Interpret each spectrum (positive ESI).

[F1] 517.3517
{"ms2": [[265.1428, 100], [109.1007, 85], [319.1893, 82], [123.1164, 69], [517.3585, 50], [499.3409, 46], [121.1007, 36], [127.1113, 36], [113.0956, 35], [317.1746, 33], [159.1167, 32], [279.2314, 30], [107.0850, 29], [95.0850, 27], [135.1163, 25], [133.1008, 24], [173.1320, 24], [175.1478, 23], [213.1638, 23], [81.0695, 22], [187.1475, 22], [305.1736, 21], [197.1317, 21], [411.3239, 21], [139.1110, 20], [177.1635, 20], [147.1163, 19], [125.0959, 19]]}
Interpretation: Composition C31H49O6+; not identified further. Confidence 1.00. Observed at 10.7 min.
Peaks: 81.0695 C6H9+; 95.0850 C7H11+; 107.0850 C8H11+; 109.1007 C8H13+; 113.0956 C7H13O+; 121.1007 C9H13+; 123.1164 C9H15+; 125.0959 C8H13O+; 127.1113 C8H15O+; 133.1008 C10H13+; 135.1163 C10H15+; 139.1110 C9H15O+; 147.1163 C11H15+; 159.1167 C12H15+; 173.1320 C13H17+; 175.1478 C13H19+; 177.1635 C13H21+; 187.1475 C14H19+; 197.1317 C15H17+; 213.1638 C16H21+; 265.1428 C15H21O4+; 279.2314 C18H31O2+; 305.1736 C18H25O4+; 319.1893 C19H27O4+; 411.3239 C28H43O2+; 499.3409 C31H47O5+ loss of H2O

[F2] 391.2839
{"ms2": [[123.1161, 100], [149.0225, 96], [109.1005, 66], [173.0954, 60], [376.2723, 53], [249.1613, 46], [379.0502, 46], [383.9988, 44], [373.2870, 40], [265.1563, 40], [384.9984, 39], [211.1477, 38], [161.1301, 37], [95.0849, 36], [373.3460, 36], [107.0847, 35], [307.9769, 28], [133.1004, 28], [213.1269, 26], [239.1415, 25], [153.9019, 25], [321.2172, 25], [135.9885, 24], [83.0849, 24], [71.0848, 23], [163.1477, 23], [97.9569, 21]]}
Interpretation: Composition C24H39O4+; not identified further. Confidence 0.97. Observed at 11.4 min.
Peaks: 71.0848 C5H11+; 83.0849 C6H11+; 95.0849 C7H11+; 107.0847 C8H11+; 109.1005 C8H13+; 123.1161 C9H15+; 133.1004 C10H13+; 149.0225 C8H5O3+; 163.1477 C12H19+; 173.0954 C12H13O+; 211.1477 C16H19+; 213.1269 C15H17O+
Structure candidates, most likely first: CC1=CC2CC(C)=C(CCC3(C)CCC(C(C)C(=O)O)OO3)C(C)(C)C2CC1 as [M+H]+: 0.14; Tasnemoxide A, CC1=C(CCC(C)(O)C=CCC2(C)CCC(C(C)C(=O)O)OO2)C(C)(C)CCC1 as [M+H-H2O]+: 0.04; other: 0.82

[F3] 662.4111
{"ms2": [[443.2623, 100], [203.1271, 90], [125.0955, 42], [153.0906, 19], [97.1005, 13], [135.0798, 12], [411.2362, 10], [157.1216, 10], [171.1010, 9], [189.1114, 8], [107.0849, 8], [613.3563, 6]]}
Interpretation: Likely formula C33H56O12 ([M+NH4]+, ion C33H60NO12+). Confidence 0.99. Observed at 10.4 min.
Peaks: 97.1005 C7H13+; 107.0849 C8H11+; 125.0955 C8H13O+; 135.0798 C9H11O+; 153.0906 C9H13O2+; 157.1216 C9H17O2+; 171.1010 C9H15O3+; 189.1114 C9H17O4+; 203.1271 C10H19O4+; 411.2362 C22H35O7+; 443.2623 C23H39O8+; 613.3563 C32H53O11+ loss of CH7NO
Structure candidates for C33H56O12 [M+NH4]+, most likely first: COC(=O)CCCCCCCC(=O)OCC(COC(=O)CCCCCCCC(=O)OC)OC(=O)CCCCCCCC(=O)OC (in silico): 0.17; other: 0.83

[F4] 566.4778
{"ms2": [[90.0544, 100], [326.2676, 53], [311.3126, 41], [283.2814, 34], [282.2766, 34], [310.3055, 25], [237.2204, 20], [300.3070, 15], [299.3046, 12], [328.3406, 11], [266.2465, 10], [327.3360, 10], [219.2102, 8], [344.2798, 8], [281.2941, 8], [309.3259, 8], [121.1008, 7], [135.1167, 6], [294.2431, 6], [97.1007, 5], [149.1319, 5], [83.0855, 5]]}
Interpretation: Likely formula C34H63NO5 ([M+H]+, ion C34H64NO5+). Class: Carboxylic acids and derivatives. Confidence 0.94. Observed at 13.6 min.
Peaks: 83.0855 C6H11+; 90.0544 C3H8NO2+; 97.1007 C7H13+; 121.1008 C9H13+; 135.1167 C10H15+; 149.1319 C11H17+; 219.2102 C16H27+; 237.2204 C16H29O+; 266.2465 C17H32NO+; 326.2676 C19H36NO3+
Structure candidates for C34H63NO5 [M+H]+, most likely first: COC(=O)CNC(=O)CC(CCCCCCCCCCC(C)C)OC(=O)CCC=CCCCCCCCC(C)C (in silico): 0.21; other: 0.79

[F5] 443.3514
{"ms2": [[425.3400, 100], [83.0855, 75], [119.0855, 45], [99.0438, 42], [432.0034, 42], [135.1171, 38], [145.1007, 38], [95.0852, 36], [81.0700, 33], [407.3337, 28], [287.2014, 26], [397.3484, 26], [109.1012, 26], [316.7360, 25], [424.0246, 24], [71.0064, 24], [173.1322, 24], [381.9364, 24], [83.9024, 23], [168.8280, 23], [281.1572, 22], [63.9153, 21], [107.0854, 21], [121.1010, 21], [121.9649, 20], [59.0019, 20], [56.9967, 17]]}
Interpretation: Composition C29H47O3+; not identified further. Confidence 1.00. Observed at 11.6 min.
Peaks: 56.9967 C2HO2+; 81.0700 C6H9+; 83.0855 C6H11+; 95.0852 C7H11+; 99.0438 C5H7O2+; 107.0854 C8H11+; 109.1012 C8H13+; 119.0855 C9H11+; 121.1010 C9H13+; 135.1171 C10H15+; 145.1007 C11H13+; 173.1322 C13H17+; 425.3400 C29H45O2+ loss of H2O

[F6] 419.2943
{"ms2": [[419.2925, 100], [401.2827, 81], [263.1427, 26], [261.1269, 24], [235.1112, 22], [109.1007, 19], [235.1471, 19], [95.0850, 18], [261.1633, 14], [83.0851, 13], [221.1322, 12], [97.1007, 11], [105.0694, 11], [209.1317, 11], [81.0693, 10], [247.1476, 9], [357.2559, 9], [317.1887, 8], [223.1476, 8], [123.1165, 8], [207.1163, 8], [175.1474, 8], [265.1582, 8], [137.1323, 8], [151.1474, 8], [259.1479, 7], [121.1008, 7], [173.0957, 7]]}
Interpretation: Composition C29H39O2+; not identified further. Confidence 0.91. Observed at 10.9 min.
Peaks: 81.0693 C6H9+; 83.0851 C6H11+; 95.0850 C7H11+; 97.1007 C7H13+; 105.0694 C8H9+; 109.1007 C8H13+; 121.1008 C9H13+; 123.1165 C9H15+; 137.1323 C10H17+; 151.1474 C11H19+; 173.0957 C12H13O+; 175.1474 C13H19+; 207.1163 C16H15+; 209.1317 C16H17+; 221.1322 C17H17+; 223.1476 C17H19+; 235.1112 C17H15O+; 235.1471 C18H19+; 247.1476 C19H19+; 259.1479 C20H19+; 261.1269 C19H17O+; 261.1633 C20H21+; 263.1427 C19H19O+; 265.1582 C19H21O+; 317.1887 C23H25O+; 357.2559 C27H33+ loss of C2H6O2; 401.2827 C29H37O+ loss of H2O; 419.2925 C29H39O2+ precursor

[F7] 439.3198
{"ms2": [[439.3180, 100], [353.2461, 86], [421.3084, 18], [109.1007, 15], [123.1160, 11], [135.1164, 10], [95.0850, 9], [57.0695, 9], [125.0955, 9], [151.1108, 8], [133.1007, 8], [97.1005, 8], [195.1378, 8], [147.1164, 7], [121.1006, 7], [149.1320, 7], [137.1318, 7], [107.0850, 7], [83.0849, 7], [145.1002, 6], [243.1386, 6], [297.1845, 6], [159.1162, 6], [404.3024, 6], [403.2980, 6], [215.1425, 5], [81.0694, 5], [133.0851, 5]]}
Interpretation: Best ion formula, uncertain: C29H43O3+. Confidence 0.65. Observed at 10.8 min.
Peaks: 57.0695 C4H9+; 81.0694 C6H9+; 83.0849 C6H11+; 95.0850 C7H11+; 97.1005 C7H13+; 107.0850 C8H11+; 109.1007 C8H13+; 121.1006 C9H13+; 123.1160 C9H15+; 125.0955 C8H13O+; 133.1007 C10H13+; 135.1164 C10H15+; 137.1318 C10H17+; 145.1002 C11H13+; 147.1164 C11H15+; 149.1320 C11H17+; 151.1108 C10H15O+; 159.1162 C12H15+; 195.1378 C12H19O2+; 215.1425 C15H19O+; 297.1845 C20H25O2+; 353.2461 C24H33O2+ loss of C5H10O; 403.2980 C29H39O+ loss of 2 H2O; 421.3084 C29H41O2+ loss of H2O; 439.3180 C29H43O3+ precursor

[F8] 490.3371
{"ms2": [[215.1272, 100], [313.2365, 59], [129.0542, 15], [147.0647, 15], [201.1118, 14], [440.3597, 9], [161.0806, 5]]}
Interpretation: Likely formula C25H44O8 ([M+NH4]+, ion C25H48NO8+). Confidence 0.97. Observed at 10.5 min.
Peaks: 129.0542 C6H9O3+; 147.0647 C6H11O4+; 161.0806 C7H13O4+; 201.1118 C10H17O4+; 215.1272 C11H19O4+; 313.2365 C18H33O4+

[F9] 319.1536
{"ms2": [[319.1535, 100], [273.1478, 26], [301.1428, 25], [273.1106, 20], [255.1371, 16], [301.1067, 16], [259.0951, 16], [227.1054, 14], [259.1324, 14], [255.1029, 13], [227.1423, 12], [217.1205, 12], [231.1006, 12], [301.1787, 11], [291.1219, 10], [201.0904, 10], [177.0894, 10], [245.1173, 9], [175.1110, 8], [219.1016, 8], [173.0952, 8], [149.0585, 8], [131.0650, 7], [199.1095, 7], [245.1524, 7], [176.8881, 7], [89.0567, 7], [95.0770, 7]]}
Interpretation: Likely formula C18H22O5 ([M+H]+, ion C18H23O5+). Confidence 0.76. Observed at 15.5 min.
Peaks: 149.0585 C9H9O2+; 173.0952 C12H13O+; 175.1110 C12H15O+; 177.0894 C11H13O2+; 201.0904 C13H13O2+; 219.1016 C13H15O3+; 227.1054 C15H15O2+ loss of C3H8O3; 227.1423 C16H19O+ loss of C2H4O4; 231.1006 C14H15O3+ loss of C4H8O2; 245.1173 C15H17O3+ loss of C3H6O2; 245.1524 C16H21O2+ loss of C2H2O3; 255.1371 C17H19O2+ loss of CH2O2 + H2O; 259.0951 C15H15O4+ loss of C3H8O; 259.1324 C16H19O3+ loss of C2H4O2; 273.1106 C16H17O4+ loss of C2H6O; 273.1478 C17H21O3+ loss of CH2O2; 291.1219 C16H19O5+ loss of C2H4; 301.1428 C18H21O4+ loss of H2O; 319.1535 C18H23O5+ precursor

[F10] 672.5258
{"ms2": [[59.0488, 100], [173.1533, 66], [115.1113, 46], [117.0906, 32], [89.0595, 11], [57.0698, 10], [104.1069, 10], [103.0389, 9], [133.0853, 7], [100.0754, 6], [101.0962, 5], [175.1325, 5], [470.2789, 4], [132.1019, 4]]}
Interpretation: Likely formula C34H70O11 ([M+NH4]+, ion C34H74NO11+). Confidence 0.96. Observed at 10.4 min.
Peaks: 57.0698 C4H9+; 59.0488 C3H7O+; 89.0595 C4H9O2+; 101.0962 C6H13O+; 103.0389 C4H7O3+; 115.1113 C7H15O+; 117.0906 C6H13O2+; 133.0853 C6H13O3+; 173.1533 C10H21O2+; 175.1325 C9H19O3+
Structure candidates for C34H70O11 [M+NH4]+, most likely first: CCCCOC(C)COC(C)COC(C)COC(C)COC(C)COC(C)COC(C)COC(C)COC(C)COC(C)CO: 0.20; CCCCOCC(C)OCC(C)OCC(C)OCC(C)OCC(C)OCC(C)OCC(C)OCC(C)OCC(C)OCC(C)O (in silico): 0.18; other: 0.62

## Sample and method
Source given for the study: environmental samples
Instrument: LTQ Orbitrap Elite
Preparation in this study: Seawater dissolved organic matter extracted by PPL solid-phase extraction; DDA LC-MS/MS in positive mode on an LTQ Orbitrap Elite.
Study design: Marine dissolved organic matter was collected from a pier over a diel cycle in 2022 and profiled by non-targeted LC-MS/MS in positive mode.
Sample metadata: setting: coastal pier, diel sampling; method: positive mode DDA LC-MS/MS, LTQ Orbitrap Elite; extract: PPL solid-phase extraction; material: seawater dissolved organic matter
Title: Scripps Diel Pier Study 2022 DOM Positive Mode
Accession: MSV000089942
